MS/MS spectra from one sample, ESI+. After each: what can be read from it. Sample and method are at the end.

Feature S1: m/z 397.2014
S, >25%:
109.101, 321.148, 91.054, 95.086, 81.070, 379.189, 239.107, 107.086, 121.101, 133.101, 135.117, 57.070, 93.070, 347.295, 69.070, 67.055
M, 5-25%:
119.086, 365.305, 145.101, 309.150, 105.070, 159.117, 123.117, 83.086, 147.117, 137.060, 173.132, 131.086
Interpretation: Peaks explained: 321.148 C21H21O3+, 109.101 C8H13+, 91.054 C7H7+. The ion is C24H29O5+. (p = 0.95). RT = 244 s

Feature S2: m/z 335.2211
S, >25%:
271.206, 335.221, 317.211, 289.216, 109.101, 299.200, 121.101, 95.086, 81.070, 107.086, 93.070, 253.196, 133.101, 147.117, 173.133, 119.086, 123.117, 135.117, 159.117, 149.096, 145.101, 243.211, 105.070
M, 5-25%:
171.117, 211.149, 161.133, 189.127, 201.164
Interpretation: Fragments: 317.211 C20H29O3+, 289.216 C19H29O2+, 271.206 C19H27O+. Ion C20H31O4+, likely [M+H]+ of C20H30O4; structure open. (p = 0.93). RT = 254 s

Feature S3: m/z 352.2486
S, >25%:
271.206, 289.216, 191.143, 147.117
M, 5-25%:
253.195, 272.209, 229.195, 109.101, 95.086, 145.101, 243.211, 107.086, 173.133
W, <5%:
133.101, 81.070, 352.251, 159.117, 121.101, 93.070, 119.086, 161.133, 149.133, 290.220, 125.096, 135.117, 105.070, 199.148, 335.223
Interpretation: Fragment formulas: 289.216 C19H29O2+, 271.206 C19H27O+, 253.195 C19H25+, 191.143 C13H19O+. Ion C20H34NO4+, likely [M+NH4]+ of C20H30O4; structure open. (p = 0.98). RT = 250 s

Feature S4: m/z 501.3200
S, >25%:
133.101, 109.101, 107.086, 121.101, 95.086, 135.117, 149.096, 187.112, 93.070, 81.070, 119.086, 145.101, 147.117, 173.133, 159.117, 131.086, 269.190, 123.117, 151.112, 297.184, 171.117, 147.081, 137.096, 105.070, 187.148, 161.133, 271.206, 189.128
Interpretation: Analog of Alisol C monoacetate (CC(=O)OC(CC(C)C1=C2CC(O)C3C4(C)CCC(=O)C(C)(C)C4CCC3(C)C2(C)CC1=O)C1OC1(C)C); mass difference -28.0313, -C2H4. So [M+H]+ of C30H44O6. The scaffold is a hypothesis. RT = 249 s

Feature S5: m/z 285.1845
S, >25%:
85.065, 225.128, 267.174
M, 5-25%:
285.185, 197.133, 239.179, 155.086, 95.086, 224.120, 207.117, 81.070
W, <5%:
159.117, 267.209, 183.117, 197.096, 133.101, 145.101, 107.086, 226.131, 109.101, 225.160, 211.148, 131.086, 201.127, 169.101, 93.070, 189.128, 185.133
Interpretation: Peaks explained: 267.174 C19H23O+, 225.128 C16H17O+, 197.133 C15H17+, 85.065 C5H9O+. The ion is C19H25O2+. (p = 1.00). RT = 243 s

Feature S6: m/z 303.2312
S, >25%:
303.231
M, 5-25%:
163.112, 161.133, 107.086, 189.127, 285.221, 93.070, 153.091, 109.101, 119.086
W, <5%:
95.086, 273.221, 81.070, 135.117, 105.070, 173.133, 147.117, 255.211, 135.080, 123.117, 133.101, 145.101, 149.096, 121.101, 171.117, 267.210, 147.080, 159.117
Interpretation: Assigned ions: 163.112 C11H15O+, 161.133 C12H17+, 107.086 C8H11+. The ion is C20H31O2+. (p = 1.00). RT = 251 s

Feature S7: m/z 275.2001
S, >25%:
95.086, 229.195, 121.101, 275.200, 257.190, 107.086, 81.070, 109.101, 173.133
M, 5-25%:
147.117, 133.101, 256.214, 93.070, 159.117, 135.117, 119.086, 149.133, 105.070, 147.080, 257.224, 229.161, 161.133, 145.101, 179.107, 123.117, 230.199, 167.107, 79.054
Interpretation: Main product ions: 257.190 C18H25O+, 229.195 C17H25+, 107.086 C8H11+, 95.086 C7H11+. The ion is C18H27O2+. (p = 1.00). RT = 246 s

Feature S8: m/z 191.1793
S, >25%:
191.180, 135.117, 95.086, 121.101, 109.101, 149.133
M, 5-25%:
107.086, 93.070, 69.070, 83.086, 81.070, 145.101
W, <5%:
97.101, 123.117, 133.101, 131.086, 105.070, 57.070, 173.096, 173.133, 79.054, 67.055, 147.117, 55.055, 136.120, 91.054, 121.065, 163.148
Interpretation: Fragment formulas: 149.133 C11H17+, 109.101 C8H13+, 107.086 C8H11+, 95.086 C7H11+, 93.070 C7H9+, 69.070 C5H9+. The ion is C14H23+. (p = 1.00). RT = 255 s

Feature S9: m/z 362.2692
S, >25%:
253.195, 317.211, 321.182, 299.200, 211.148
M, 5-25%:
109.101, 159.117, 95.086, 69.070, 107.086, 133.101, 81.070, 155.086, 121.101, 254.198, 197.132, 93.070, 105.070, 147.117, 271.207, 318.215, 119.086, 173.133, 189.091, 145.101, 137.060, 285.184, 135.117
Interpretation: Assigned ions: 317.211 C20H29O3+, 299.200 C20H27O2+, 253.195 C19H25+, 109.101 C8H13+, 95.086 C7H11+, 69.070 C5H9+. Ion C22H36NO3+, likely [M+NH4]+ of C22H32O3; structure open. Likely class: Prenol lipids. (p = 0.94). RT = 246 s.
Chance of each structure for C22H32O3 [M+NH4]+: 7beta-ethoxycallitirisic acid, CCOC1CC2C(C)(C(=O)O)CCCC2(C)c2ccc(C(C)C)cc21 (0.23); CCOC(=O)C1(C)CCCC2(C)c3ccc(C(C)C)cc3C(O)CC12 (0.07); other (0.70)

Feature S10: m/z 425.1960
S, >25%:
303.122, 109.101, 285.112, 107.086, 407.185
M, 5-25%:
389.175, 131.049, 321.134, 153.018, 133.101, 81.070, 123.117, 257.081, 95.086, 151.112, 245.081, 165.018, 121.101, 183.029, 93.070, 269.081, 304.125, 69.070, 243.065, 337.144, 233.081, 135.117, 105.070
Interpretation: Assigned ions: 303.122 C17H19O5+, 285.112 C17H17O4+, 109.101 C8H13+. The ion is C25H29O6+. (p = 0.98). RT = 244 s

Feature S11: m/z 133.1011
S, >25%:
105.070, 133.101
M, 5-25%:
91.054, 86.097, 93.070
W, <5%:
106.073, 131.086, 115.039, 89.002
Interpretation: Fragment formulas: 105.070 C8H9+, 93.070 C7H9+, 91.054 C7H7+. The ion is C10H13+. (p = 1.00). RT = 244 s

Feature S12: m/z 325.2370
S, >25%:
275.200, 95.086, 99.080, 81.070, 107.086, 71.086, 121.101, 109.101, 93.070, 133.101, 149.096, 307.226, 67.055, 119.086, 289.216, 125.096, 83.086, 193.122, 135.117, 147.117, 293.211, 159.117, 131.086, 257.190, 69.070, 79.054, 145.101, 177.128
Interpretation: Assigned ions: 275.200 C18H27O2+, 95.086 C7H11+. The ion is C19H33O4+. (p = 1.00). RT = 239 s

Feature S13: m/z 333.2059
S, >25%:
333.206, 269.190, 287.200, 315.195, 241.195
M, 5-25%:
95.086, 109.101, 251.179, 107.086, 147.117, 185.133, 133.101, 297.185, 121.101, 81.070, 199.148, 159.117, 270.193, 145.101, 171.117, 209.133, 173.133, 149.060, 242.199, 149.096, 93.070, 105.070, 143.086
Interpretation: Fragment formulas: 315.195 C20H27O3+, 287.200 C19H27O2+, 269.190 C19H25O+, 241.195 C18H25+, 109.101 C8H13+, 95.086 C7H11+. Ion C20H29O4+, likely [M+H]+ of C20H28O4; structure open. (p = 0.93). RT = 243 s

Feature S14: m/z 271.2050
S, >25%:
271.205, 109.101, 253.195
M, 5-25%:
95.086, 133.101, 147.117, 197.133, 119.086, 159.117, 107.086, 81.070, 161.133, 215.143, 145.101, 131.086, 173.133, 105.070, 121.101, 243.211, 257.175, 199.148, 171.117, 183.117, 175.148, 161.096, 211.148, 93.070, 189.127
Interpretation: Main product ions: 253.195 C19H25+, 109.101 C8H13+. The ion is C19H27O+. (p = 1.00). RT = 245 s

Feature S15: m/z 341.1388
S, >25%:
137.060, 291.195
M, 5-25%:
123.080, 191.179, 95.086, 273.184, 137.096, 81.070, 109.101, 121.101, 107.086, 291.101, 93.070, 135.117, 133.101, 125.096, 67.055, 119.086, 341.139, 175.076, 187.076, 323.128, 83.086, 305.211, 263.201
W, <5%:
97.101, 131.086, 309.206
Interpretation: Fragment formulas: 137.060 C8H9O2+, 123.080 C8H11O+, 95.086 C7H11+. Ion formula probably C20H21O5+. (p = 0.86). RT = 238 s

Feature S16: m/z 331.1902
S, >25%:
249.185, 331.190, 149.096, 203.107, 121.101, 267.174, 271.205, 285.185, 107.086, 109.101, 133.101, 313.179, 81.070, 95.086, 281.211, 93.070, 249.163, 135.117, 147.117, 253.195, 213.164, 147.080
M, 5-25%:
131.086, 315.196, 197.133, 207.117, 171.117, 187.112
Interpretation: Peaks explained: 249.185 C16H25O2+, 203.107 C13H15O2+, 149.096 C10H13O+. The ion is C20H27O4+. (p = 1.00). RT = 253 s

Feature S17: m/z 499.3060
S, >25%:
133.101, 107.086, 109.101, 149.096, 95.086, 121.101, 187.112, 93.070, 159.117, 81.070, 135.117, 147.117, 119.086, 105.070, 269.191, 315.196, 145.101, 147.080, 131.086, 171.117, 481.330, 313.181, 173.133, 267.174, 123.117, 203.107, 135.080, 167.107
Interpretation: The ion is C30H43O6+. Likely class: Prenol lipids. (p = 0.99). RT = 238 s

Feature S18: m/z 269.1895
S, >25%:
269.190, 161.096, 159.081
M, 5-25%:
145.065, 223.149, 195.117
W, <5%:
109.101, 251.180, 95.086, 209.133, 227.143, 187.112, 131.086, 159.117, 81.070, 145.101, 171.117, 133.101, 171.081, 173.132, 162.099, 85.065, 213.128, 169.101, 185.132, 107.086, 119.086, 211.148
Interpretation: Assigned ions: 161.096 C11H13O+, 159.081 C11H11O+. The ion is C19H25O+. (p = 1.00) Co-elutes with S13, which gives this ion as a fragment: possibly formed in the source. RT = 246 s

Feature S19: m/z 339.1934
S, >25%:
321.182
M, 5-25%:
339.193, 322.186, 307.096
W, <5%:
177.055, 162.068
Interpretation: Ion C20H28NaO3+, likely [M+Na]+ of C20H28O3; structure open. (p = 0.88). RT = 245 s.
Chance of each structure for C20H28O3 [M+Na]+: CC(C)(O)c1ccc2c(c1)CCC1C(C)(C(=O)O)CCCC21C (0.45); CC(C)c1ccc2c(c1)C(O)CC1C(C)(C(=O)O)CCCC21C (0.10); other (0.45)

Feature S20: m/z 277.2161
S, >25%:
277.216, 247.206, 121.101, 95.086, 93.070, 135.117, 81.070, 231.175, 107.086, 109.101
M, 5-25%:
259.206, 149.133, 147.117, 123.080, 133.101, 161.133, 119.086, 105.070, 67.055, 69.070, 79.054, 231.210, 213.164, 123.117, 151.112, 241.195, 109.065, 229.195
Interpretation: Main product ions: 247.206 C17H27O+, 95.086 C7H11+. The ion is C18H29O2+. (p = 1.00). RT = 239 s

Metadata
Source given for the study: environmental samples
Mass spectrometer: Q Exactive
Preparation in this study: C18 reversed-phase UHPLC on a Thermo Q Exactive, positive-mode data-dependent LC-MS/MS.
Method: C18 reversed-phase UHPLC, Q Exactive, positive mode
Project: EMP 500 Metabolomics
MassIVE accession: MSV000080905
